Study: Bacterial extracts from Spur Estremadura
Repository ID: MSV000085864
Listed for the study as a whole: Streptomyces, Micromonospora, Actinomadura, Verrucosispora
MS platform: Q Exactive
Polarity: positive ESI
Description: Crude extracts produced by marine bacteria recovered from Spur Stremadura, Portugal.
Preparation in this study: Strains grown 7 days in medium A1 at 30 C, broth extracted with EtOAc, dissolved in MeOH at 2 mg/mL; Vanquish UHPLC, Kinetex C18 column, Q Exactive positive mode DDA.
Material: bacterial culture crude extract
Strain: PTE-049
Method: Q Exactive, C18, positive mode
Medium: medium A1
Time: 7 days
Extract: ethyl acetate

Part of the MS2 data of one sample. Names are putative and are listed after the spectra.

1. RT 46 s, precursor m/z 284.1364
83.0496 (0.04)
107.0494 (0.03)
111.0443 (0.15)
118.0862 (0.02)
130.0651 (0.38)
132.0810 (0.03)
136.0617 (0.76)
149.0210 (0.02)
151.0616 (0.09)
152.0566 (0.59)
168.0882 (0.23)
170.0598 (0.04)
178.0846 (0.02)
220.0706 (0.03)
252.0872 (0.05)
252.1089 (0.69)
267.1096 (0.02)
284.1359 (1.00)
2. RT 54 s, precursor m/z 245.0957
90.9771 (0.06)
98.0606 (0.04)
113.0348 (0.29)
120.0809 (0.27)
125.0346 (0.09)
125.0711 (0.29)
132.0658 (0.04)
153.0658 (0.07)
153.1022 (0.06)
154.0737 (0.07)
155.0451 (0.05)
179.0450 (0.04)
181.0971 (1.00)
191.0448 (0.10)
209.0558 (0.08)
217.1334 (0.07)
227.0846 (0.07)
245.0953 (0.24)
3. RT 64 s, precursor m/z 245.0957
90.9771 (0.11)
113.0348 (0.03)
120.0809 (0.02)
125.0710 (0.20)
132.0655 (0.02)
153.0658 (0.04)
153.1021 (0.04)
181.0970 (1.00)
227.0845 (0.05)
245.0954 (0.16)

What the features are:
1 (284.1364): Ion formula C14H19N3NaO2+; adduct and structure open. Class: Indoles and derivatives. This ion alone may not settle the call.
Peaks: m/z 83.0496 C5H7O+ | m/z 111.0443 C6H7O2+ loss of C8H12N3Na | m/z 130.0651 C9H8N+ loss of C5H11N2NaO2 | m/z 132.0810 C9H10N+ loss of C5H9N2NaO2 | m/z 170.0598 C11H8NO+ loss of C3H11N2NaO | m/z 284.1359 precursor
2 (245.0957): Ion formula C10H17N2O3S+; adduct and structure open. Class: Carboxylic acids and derivatives.
Peaks: m/z 98.0606 C5H8NO+ loss of C5H9NO2S | m/z 113.0348 C4H5N2O2+ loss of C6H12OS | m/z 120.0809 C8H10N+ loss of C2H7NO3S | m/z 125.0346 C5H5N2O2+ loss of C5H12OS | m/z 125.0711 C6H9N2O+ loss of C4H8O2S | m/z 132.0658 C5H10NO3+ loss of C5H7NS | m/z 153.0658 C7H9N2O2+ loss of C3H8OS | m/z 153.1022 C8H13N2O+ loss of C2H4O2S | m/z 155.0451 C6H7N2O3+ loss of C4H10S | m/z 181.0971 C9H13N2O2+ loss of CH4OS | m/z 227.0846 C10H15N2O2S+ loss of H2O | m/z 245.0953 precursor
3 (245.0957): Likely formula C10H16N2O3S ([M+H]+, ion C10H17N2O3S+). Class: Carboxylic acids and derivatives. (p = 0.99).
Peaks: m/z 125.0710 C6H9N2O+ loss of C4H8O2S | m/z 153.1021 C8H13N2O+ loss of C2H4O2S | m/z 181.0970 C9H13N2O2+ loss of CH4OS | m/z 227.0845 C10H15N2O2S+ loss of H2O | m/z 245.0954 precursor
Ranked candidates for C10H16N2O3S [M+H]+: 0.24 Cyclo(L-Pro-OMet), C[S+]([O-])CCC1NC(=O)C2CCCN2C1=O | 0.76 not listed
